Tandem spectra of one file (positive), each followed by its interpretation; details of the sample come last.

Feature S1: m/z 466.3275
strong (>30%): 295.319 294.314 [C20H40N+]
medium (5-30%): 466.327 [C23H49NO6P+ precursor] 463.300 448.312 392.293 [C20H43NO4P+] 313.326 312.324 [C20H42NO+] 169.023 155.009 [C3H8O5P+]
weak (<5%): 464.306 449.316 429.233 393.297 337.275 312.364 296.319 198.049 177.112 155.036 136.016 98.982
Annotation: C23H49NO6P+; most likely C23H48NO6P as [M+H]+. No structure assigned. Likely class: Glycerophospholipids. Retention 576 s.
Possible structures for C23H48NO6P [M+H]+ (probability): 9% CCCCCCCCC=CCCCCCCCCNCCOP(=O)(O)OCC(O)CO (in silico); 91% other

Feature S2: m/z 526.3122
strong (>30%): 342.307 341.304 [C21H41O3+] 184.072 [C5H15NO4P+]
medium (5-30%): 355.303 354.301 [C21H40NO3+] 343.310 308.296 267.267 [C18H35O+] 185.074 173.020 [C3H10O6P+] 155.008 124.998 106.048 [C3H8NO3+] 104.106 [C5H14NO+] 98.982
weak (<5%): 421.273 286.277 260.050 186.077 186.018 156.014 95.083
Annotation: Lipid LPS 18:0 (C24H48NO9P, [M+H]+); chains and positions are not fixed. Retention 576 s.

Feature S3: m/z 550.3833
strong (>30%): 184.072 [C5H15NO4P+]
medium (5-30%): 550.382 [C28H57NO7P+ precursor] 367.319 [C23H43O3+] 258.107 [C8H21NO6P+] 185.077 125.000 [C2H6O4P+] 104.107 [C5H14NO+]
weak (<5%): 532.379 479.246 443.226 342.059 240.106 211.911 209.957 186.077 184.116 179.936 174.947 123.889 119.087
Annotation: LPC 20:1, C28H56NO7P, [M+H]+; lysophosphatidylcholine by its class-specific fragments. Retention 579 s.

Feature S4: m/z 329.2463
strong (>30%): 329.248 [C22H33O2+ precursor] 269.228 227.142 209.130 201.162 [C15H21+] 195.136 185.128 175.146 [C13H19+] 173.132 [C13H17+] 161.130 159.115 [C12H15+] 157.100 [C12H13+] 155.084 145.100 [C11H13+] 135.115 [C10H15+] 133.100 [C10H13+] 131.084 [C10H11+] 129.068 [C10H9+] 119.085 [C9H11+] 109.100 [C8H13+] 107.085 [C8H11+] 105.069 [C8H9+]
Annotation: C22H32O2, [M+H]+: FA 22:6 or an isomer (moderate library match). Belongs to fatty acid. Retention 653 s.

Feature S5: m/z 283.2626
strong (>30%): 247.239 191.179 167.141 163.145 153.126 [C10H17O+] 149.131 [C11H17+] 139.112 [C9H15O+] 135.115 [C10H15+] 125.094 123.114 121.101 [C9H13+] 109.100 [C8H13+] 107.084 [C8H11+] 97.066 95.084 [C7H11+] 93.070 [C7H9+]
medium (5-30%): 205.193 [C15H25+] 181.160 178.168 150.134 140.117 91.052
Annotation: C18H35O2+; most likely C18H34O2 as [M+H]+. No structure assigned. Retention 693 s.

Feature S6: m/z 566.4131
strong (>30%): 425.397 [C27H53O3+]
medium (5-30%): 431.103 427.396 426.411 425.442 425.349 403.052 395.426 394.407 312.140 283.037 271.070 264.852 254.969 254.253 254.082 234.911 214.028 211.092 166.093 165.162 [C12H21+] 130.093
Annotation: [M+H]+ of LPE 24:0, C29H60NO7P (rule-based lipid annotation). Retention 702 s.

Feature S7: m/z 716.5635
strong (>30%): 264.267 [C18H34N+]
medium (5-30%): 699.553 537.514 536.499 [C34H66NO3+] 521.503 [C38H65+] 520.502 [C38H64+•] 519.503 518.498 507.499 506.494 [C33H64NO2+] 416.679 360.982 346.776 282.278 [C18H36NO+] 272.258 [C16H34NO2+] 265.273 253.269 252.267 [C17H34N+] 223.103 184.074 [C12H10NO+] 146.980 114.135
Annotation: C40H78NO9+; most likely C40H77NO9 as [M+H]+. No structure assigned. Likely class: Sphingolipids. Retention 766 s.

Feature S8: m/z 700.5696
strong (>30%): 264.267 [C18H34N+] 184.073
medium (5-30%): 682.562 [C40H76NO7+] 521.514 520.508 [C34H66NO2+] 504.509 [C34H66NO+] 283.279 282.280 [C18H36NO+] 266.276 265.271 252.270
weak (<5%): 683.563 561.485 522.508 503.512 502.501 490.496 [C33H64NO+] 313.323 283.322 256.265 248.252 185.113
Annotation: Fragments are those of a hexosylceramide. Mass fits HexCer 18:1;O2/16:0, C40H77NO8, as [M+H]+. Retention 780 s.

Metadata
Source: Homo sapiens
Instrument: maXis
Study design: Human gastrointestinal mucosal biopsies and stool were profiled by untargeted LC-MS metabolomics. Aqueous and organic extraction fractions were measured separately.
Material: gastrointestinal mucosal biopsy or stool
Method: aqueous extract, maXis
Project: Human dataset
Tags: Human, Gastrointestinal tract
